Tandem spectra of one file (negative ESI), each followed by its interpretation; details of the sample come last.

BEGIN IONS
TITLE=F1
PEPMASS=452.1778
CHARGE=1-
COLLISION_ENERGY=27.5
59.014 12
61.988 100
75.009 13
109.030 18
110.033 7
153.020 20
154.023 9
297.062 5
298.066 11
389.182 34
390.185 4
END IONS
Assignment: Level 4: C18H30NO12-.
Assigned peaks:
59.014: C2H3O2-
75.009: C2H3O3-
109.030: C6H5O2-
153.020: C7H5O4-

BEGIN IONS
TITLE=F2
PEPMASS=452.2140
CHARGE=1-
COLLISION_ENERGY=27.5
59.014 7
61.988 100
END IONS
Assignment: The ion is best explained as C19H34NO11-.
Assigned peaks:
59.014: C2H3O2-

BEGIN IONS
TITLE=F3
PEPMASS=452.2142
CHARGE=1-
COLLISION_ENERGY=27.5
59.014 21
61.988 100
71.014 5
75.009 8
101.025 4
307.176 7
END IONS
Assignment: The ion is best explained as C19H34NO11-.
Assigned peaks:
59.014: C2H3O2-
71.014: C3H3O2-
75.009: C2H3O3-
101.025: C4H5O3-

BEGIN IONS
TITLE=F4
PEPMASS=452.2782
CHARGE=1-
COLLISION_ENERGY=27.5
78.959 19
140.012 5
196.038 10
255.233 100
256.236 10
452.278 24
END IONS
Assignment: lysophosphatidylethanolamine; LPE 16:0; C21H44NO7P; [M-H]-.
Assigned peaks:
78.959: O3P-
140.012: C2H7NO4P-
196.038: C5H11NO5P-
255.233: C16H31O2- (loss of C5H12NO5P)
452.278: C21H43NO7P- precursor

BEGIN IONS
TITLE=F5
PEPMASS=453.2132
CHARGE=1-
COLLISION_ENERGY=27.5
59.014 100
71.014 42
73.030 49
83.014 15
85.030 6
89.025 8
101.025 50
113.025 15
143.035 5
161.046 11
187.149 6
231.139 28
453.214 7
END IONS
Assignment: Ion C23H33O9-, likely [M-H]- of C23H34O9; structure open.
Assigned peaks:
59.014: C2H3O2-
71.014: C3H3O2-
73.030: C3H5O2-
83.014: C4H3O2-
85.030: C4H5O2-
89.025: C3H5O3-
101.025: C4H5O3-
113.025: C5H5O3-
143.035: C6H7O4-
161.046: C6H9O5-
187.149: C14H19-
231.139: C15H19O2-
453.214: C23H33O9- precursor

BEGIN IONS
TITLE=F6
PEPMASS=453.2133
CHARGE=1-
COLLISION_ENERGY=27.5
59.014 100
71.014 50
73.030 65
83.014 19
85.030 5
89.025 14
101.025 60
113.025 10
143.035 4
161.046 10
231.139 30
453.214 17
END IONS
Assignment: Ion C23H33O9-, likely [M-H]- of C23H34O9; structure open.
Assigned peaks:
59.014: C2H3O2-
71.014: C3H3O2-
73.030: C3H5O2-
83.014: C4H3O2-
85.030: C4H5O2-
89.025: C3H5O3-
101.025: C4H5O3-
113.025: C5H5O3-
143.035: C6H7O4-
161.046: C6H9O5-
231.139: C15H19O2-
453.214: C23H33O9- precursor

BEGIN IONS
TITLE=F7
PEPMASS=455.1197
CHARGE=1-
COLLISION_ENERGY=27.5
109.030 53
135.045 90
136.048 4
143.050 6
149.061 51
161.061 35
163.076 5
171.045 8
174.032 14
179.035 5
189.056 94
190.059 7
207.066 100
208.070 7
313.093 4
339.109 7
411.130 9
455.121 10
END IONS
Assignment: Ion C20H23O12-, likely [M-H]- of C20H24O12; structure open.
Assigned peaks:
109.030: C6H5O2-
135.045: C8H7O2-
143.050: C10H7O-
149.061: C9H9O2-
161.061: C10H9O2-
163.076: C10H11O2-
171.045: C11H7O2-
174.032: C10H6O3-•
179.035: C9H7O4-
189.056: C11H9O3-
207.066: C11H11O4-
313.093: C14H17O8- (loss of C6H6O4)
339.109: C16H19O8- (loss of C4H4O4)
411.130: C19H23O10- (loss of CO2)
455.121: C20H23O12- precursor

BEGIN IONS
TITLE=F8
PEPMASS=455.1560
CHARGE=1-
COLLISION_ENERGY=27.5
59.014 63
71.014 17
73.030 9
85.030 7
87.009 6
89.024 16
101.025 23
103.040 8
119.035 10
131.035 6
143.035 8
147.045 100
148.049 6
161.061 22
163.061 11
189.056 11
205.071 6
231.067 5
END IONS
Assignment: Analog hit: Glucopyranoside, 4-ethenylphenyl 6-O-(6-deoxy-alpha-L-mannopyranosyl)- | C=Cc1ccc(OC2OC(COC3OC(C)C(O)C(O)C3O)C(O)C(O)C2O)cc1 | [M-H]- | delta +27.9949 | +CO. Likely C21H28O11, observed as [M-H]-. Treat the relationship as a lead only.
Assigned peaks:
59.014: C2H3O2-
71.014: C3H3O2-
73.030: C3H5O2-
85.030: C4H5O2-
87.009: C3H3O3-
89.024: C3H5O3-
101.025: C4H5O3-
103.040: C4H7O3-
131.035: C5H7O4-
143.035: C6H7O4-
147.045: C9H7O2-

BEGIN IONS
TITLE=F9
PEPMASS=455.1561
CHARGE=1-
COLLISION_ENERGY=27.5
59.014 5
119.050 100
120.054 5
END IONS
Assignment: Ion C21H27O11-, likely [M-H]- of C21H28O11; structure open.
Assigned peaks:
59.014: C2H3O2-
119.050: C8H7O-

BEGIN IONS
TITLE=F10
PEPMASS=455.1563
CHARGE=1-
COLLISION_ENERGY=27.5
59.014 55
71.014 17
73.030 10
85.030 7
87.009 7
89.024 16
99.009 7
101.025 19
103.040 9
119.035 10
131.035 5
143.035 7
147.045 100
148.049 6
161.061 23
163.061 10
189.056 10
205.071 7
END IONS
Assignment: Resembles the [M-H]- spectrum of Glucopyranoside, 4-ethenylphenyl 6-O-(6-deoxy-alpha-L-mannopyranosyl)- (C=Cc1ccc(OC2OC(COC3OC(C)C(O)C(O)C3O)C(O)C(O)C2O)cc1, m/z 427.1610); the precursor differs by +CO. So [M-H]- of C21H28O11. The link is tentative.
Assigned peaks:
59.014: C2H3O2-
71.014: C3H3O2-
73.030: C3H5O2-
85.030: C4H5O2-
87.009: C3H3O3-
89.024: C3H5O3-
99.009: C4H3O3-
101.025: C4H5O3-
103.040: C4H7O3-
131.035: C5H7O4-
143.035: C6H7O4-
147.045: C9H7O2-

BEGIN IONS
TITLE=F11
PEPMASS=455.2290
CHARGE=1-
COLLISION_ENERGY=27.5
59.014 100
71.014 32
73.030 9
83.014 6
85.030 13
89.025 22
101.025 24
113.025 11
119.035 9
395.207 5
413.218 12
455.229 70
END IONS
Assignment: Ion C23H35O9-, likely [M-H]- of C23H36O9; structure open.
Assigned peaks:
59.014: C2H3O2-
71.014: C3H3O2-
73.030: C3H5O2-
83.014: C4H3O2-
85.030: C4H5O2-
89.025: C3H5O3-
101.025: C4H5O3-
113.025: C5H5O3-
119.035: C4H7O4-
455.229: C23H35O9- precursor

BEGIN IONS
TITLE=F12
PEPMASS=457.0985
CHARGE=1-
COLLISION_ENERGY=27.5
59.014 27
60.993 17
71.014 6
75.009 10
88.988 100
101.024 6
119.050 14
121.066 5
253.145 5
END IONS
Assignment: Ion C19H21O13-; neutral C19H22O13, RDBE 9; structure open.
Assigned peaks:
59.014: C2H3O2-
60.993: CHO3-
71.014: C3H3O2-
75.009: C2H3O3-
88.988: C2HO4-
101.024: C4H5O3-
119.050: C8H7O-
121.066: C8H9O-

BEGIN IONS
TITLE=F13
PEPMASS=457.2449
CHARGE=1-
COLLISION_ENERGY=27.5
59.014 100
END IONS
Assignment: Tentative composition C23H37O9-.
Assigned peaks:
59.014: C2H3O2-

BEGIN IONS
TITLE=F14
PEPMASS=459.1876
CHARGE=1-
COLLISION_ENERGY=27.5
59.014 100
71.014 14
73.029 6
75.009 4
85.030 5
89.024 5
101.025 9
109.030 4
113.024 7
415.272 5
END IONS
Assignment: Ion C21H31O11-, likely [M-H]- of C21H32O11; structure open.
Assigned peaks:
59.014: C2H3O2-
71.014: C3H3O2-
73.029: C3H5O2-
75.009: C2H3O3-
85.030: C4H5O2-
89.024: C3H5O3-
101.025: C4H5O3-
109.030: C6H5O2-
113.024: C5H5O3-

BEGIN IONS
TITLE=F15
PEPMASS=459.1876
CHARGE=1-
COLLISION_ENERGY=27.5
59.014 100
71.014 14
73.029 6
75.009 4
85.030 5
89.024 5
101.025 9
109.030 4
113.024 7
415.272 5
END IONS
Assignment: Ion C21H31O11-, likely [M-H]- of C21H32O11; structure open.
Assigned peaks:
59.014: C2H3O2-
71.014: C3H3O2-
73.029: C3H5O2-
75.009: C2H3O3-
85.030: C4H5O2-
89.024: C3H5O3-
101.025: C4H5O3-
109.030: C6H5O2-
113.024: C5H5O3-

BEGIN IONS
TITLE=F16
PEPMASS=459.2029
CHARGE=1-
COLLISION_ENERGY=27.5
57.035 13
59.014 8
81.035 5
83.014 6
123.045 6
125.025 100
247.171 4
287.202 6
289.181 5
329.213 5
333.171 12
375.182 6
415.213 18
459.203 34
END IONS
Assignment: Ion C25H31O8-, likely [M-H]- of C25H32O8; structure open.
Assigned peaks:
57.035: C3H5O-
59.014: C2H3O2-
81.035: C5H5O-
83.014: C4H3O2-
123.045: C7H7O2-
125.025: C6H5O3-
247.171: C16H23O2-
287.202: C19H27O2- (loss of C6H4O6)
289.181: C18H25O3- (loss of C7H6O5)
329.213: C21H29O3- (loss of C4H2O5)
333.171: C19H25O5- (loss of C6H6O3)
375.182: C21H27O6- (loss of C4H4O2)
415.213: C24H31O6- (loss of CO2)
459.203: C25H31O8- precursor
Ranked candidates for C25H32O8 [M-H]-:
Cc1cc(O)c(C(=O)CCCCCCCCCCCC(=O)c2c(O)cc(C)oc2=O)c(=O)o1 (in silico) 0.13
O=C(CCCCCCCCCCCC(=O)c1c(O)cc(O)cc1O)c1c(O)cc(O)cc1O (in silico) 0.03
O=C(CCCCCCCCCCCC(=O)Cc1cc(O)cc(=O)o1)Cc1cc(O)cc(=O)o1 (in silico) 0.03
other 0.81

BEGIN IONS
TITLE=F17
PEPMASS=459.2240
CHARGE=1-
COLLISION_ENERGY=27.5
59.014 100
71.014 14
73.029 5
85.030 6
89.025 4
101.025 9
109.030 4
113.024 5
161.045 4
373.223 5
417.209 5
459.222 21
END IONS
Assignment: Ion C22H35O10-, likely [M-H]- of C22H36O10; structure open.
Assigned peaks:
59.014: C2H3O2-
71.014: C3H3O2-
73.029: C3H5O2-
85.030: C4H5O2-
89.025: C3H5O3-
101.025: C4H5O3-
109.030: C6H5O2-
113.024: C5H5O3-
161.045: C6H9O5-
459.222: C22H35O10- precursor

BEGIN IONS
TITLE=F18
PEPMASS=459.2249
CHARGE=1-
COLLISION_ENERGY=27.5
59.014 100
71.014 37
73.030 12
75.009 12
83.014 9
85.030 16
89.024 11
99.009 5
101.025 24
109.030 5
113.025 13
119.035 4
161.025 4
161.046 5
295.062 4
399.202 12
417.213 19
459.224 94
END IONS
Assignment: Composition C22H35O10-; not identified further.
Assigned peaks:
59.014: C2H3O2-
71.014: C3H3O2-
73.030: C3H5O2-
75.009: C2H3O3-
83.014: C4H3O2-
85.030: C4H5O2-
89.024: C3H5O3-
99.009: C4H3O3-
101.025: C4H5O3-
109.030: C6H5O2-
113.025: C5H5O3-
119.035: C4H7O4-
161.025: C9H5O3-
161.046: C6H9O5-
399.202: C20H31O8- (loss of C2H4O2)
417.213: C20H33O9- (loss of C2H2O)
459.224: C22H35O10- precursor

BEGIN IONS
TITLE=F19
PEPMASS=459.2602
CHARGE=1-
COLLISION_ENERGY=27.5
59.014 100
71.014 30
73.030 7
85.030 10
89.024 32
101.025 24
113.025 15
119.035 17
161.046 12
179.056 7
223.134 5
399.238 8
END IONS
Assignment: Composition C23H39O9-; not identified further.
Assigned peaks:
59.014: C2H3O2-
71.014: C3H3O2-
73.030: C3H5O2-
85.030: C4H5O2-
89.024: C3H5O3-
101.025: C4H5O3-
113.025: C5H5O3-
119.035: C4H7O4-
161.046: C6H9O5-
179.056: C6H11O6-
223.134: C13H19O3-

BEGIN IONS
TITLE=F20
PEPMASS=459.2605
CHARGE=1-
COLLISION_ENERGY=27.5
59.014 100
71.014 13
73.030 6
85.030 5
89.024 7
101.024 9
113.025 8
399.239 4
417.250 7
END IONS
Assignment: Ion C23H39O9-, likely [M-H]- of C23H40O9; structure open.
Assigned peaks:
59.014: C2H3O2-
71.014: C3H3O2-
73.030: C3H5O2-
85.030: C4H5O2-
89.024: C3H5O3-
101.024: C4H5O3-
113.025: C5H5O3-
399.239: C21H35O7- (loss of C2H4O2)
417.250: C21H37O8- (loss of C2H2O)

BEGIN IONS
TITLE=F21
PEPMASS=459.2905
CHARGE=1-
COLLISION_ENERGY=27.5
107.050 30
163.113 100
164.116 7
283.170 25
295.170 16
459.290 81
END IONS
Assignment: Ion C31H39O3-, likely [M-H]- of C31H40O3; structure open. Class: Benzene and substituted derivatives.
Assigned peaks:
107.050: C7H7O-
163.113: C11H15O-
283.170: C19H23O2- (loss of C12H16O)
295.170: C20H23O2- (loss of C11H16O)
459.290: C31H39O3- precursor
Ranked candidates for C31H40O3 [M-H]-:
Cc1cc(Cc2cc(C)cc(C(C)(C)C)c2O)c(O)c(Cc2cc(C)cc(C(C)(C)C)c2O)c1 0.48
CCCCc1cc(C)cc(Cc2cc(C)cc(Cc3cc(C)cc(CCCC)c3O)c2O)c1O 0.05
other 0.47

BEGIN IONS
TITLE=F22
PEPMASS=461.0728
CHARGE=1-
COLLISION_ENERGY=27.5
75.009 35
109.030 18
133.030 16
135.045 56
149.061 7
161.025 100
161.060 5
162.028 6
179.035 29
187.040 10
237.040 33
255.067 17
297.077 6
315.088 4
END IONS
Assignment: Ion C21H17O12-, likely [M-H]- of C21H18O12; structure open.
Assigned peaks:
75.009: C2H3O3-
109.030: C6H5O2-
133.030: C8H5O2-
135.045: C8H7O2-
149.061: C9H9O2-
161.025: C9H5O3-
179.035: C9H7O4-
187.040: C11H7O3-
237.040: C11H9O6-
255.067: C15H11O4-
315.088: C17H15O6- (loss of C4H2O6)

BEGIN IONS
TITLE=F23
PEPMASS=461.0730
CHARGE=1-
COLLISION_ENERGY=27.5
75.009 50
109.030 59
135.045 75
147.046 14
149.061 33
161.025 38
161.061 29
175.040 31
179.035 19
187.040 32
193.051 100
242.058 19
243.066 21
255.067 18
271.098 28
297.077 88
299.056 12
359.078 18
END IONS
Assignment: Composition C21H17O12-; not identified further.
Assigned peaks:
75.009: C2H3O3-
109.030: C6H5O2-
135.045: C8H7O2-
147.046: C9H7O2-
149.061: C9H9O2-
161.025: C9H5O3-
161.061: C10H9O2-
175.040: C10H7O3-
179.035: C9H7O4-
187.040: C11H7O3-
193.051: C10H9O4-
255.067: C15H11O4-
297.077: C17H13O5- (loss of C4H4O7)
299.056: C16H11O6- (loss of C5H6O6)
359.078: C18H15O8- (loss of C3H2O4)

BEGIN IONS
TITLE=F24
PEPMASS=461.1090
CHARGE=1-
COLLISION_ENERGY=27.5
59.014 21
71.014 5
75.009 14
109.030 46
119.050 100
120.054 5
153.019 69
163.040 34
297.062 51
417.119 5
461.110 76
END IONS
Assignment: Composition C22H21O11-; not identified further.
Assigned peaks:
59.014: C2H3O2-
71.014: C3H3O2-
75.009: C2H3O3-
109.030: C6H5O2-
119.050: C8H7O-
153.019: C7H5O4-
163.040: C9H7O3-
297.062: C13H13O8- (loss of C9H8O3)
461.110: C22H21O11- precursor

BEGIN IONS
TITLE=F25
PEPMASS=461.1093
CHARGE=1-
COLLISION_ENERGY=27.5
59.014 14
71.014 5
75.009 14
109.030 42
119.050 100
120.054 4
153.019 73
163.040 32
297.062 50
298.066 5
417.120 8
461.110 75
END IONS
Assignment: Composition C22H21O11-; not identified further.
Assigned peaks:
59.014: C2H3O2-
71.014: C3H3O2-
75.009: C2H3O3-
109.030: C6H5O2-
119.050: C8H7O-
153.019: C7H5O4-
163.040: C9H7O3-
297.062: C13H13O8- (loss of C9H8O3)
417.120: C21H21O9- (loss of CO2)
461.110: C22H21O11- precursor

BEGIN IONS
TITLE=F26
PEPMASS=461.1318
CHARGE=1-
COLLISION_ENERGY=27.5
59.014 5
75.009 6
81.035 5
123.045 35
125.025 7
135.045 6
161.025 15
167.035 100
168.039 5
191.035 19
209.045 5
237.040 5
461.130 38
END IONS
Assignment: Ion C19H25O13-, likely [M-H]- of C19H26O13; structure open.
Assigned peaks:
59.014: C2H3O2-
75.009: C2H3O3-
81.035: C5H5O-
123.045: C7H7O2-
125.025: C6H5O3-
135.045: C8H7O2-
161.025: C9H5O3-
167.035: C8H7O4-
191.035: C10H7O4-
209.045: C10H9O5-
461.130: C19H25O13- precursor

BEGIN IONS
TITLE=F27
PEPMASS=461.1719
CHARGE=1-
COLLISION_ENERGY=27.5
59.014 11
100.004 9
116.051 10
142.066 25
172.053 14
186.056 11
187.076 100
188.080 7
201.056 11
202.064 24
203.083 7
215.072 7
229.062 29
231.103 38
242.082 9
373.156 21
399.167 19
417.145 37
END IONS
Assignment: Composition C26H25N2O6-; not identified further.
Assigned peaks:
59.014: C2H3O2-
100.004: C3H2NO3-
116.051: C8H6N-
142.066: C10H8N-
172.053: C11H8O2-•
186.056: C11H8NO2-
187.076: C12H11O2-
201.056: C12H9O3-
202.064: C12H10O3-•
203.083: C11H11N2O2-
215.072: C13H11O3-
229.062: C12H9N2O3-
231.103: C14H15O3-
242.082: C14H12NO3-
373.156: C23H21N2O3- (loss of C3H4O3)

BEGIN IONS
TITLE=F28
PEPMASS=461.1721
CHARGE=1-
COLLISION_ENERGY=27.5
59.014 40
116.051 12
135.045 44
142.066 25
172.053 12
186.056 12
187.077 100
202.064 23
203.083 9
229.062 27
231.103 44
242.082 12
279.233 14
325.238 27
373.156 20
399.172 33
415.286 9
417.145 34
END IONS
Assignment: Ion C26H25N2O6-, likely [M-H]- of C26H26N2O6; structure open.
Assigned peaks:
59.014: C2H3O2-
116.051: C8H6N-
135.045: C8H7O2-
142.066: C10H8N-
172.053: C11H8O2-•
186.056: C11H8NO2-
187.077: C12H11O2-
202.064: C12H10O3-•
203.083: C11H11N2O2-
229.062: C12H9N2O3-
231.103: C14H15O3-
242.082: C14H12NO3-
373.156: C23H21N2O3- (loss of C3H4O3)
399.172: C25H23N2O3- (loss of CH2O3)

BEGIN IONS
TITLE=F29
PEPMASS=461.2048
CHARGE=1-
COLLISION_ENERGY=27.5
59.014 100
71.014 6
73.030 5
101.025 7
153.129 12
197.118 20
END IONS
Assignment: Composition C21H33O11-; not identified further.
Assigned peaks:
59.014: C2H3O2-
71.014: C3H3O2-
73.030: C3H5O2-
101.025: C4H5O3-
153.129: C10H17O-
197.118: C11H17O3-

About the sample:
Organism listed for the study: Nephrolepis auriculata
Acquired on: Q Exactive
Dataset: Reference metabolome of Nephrolepis auriculata, several tissues, redundant spectra removed
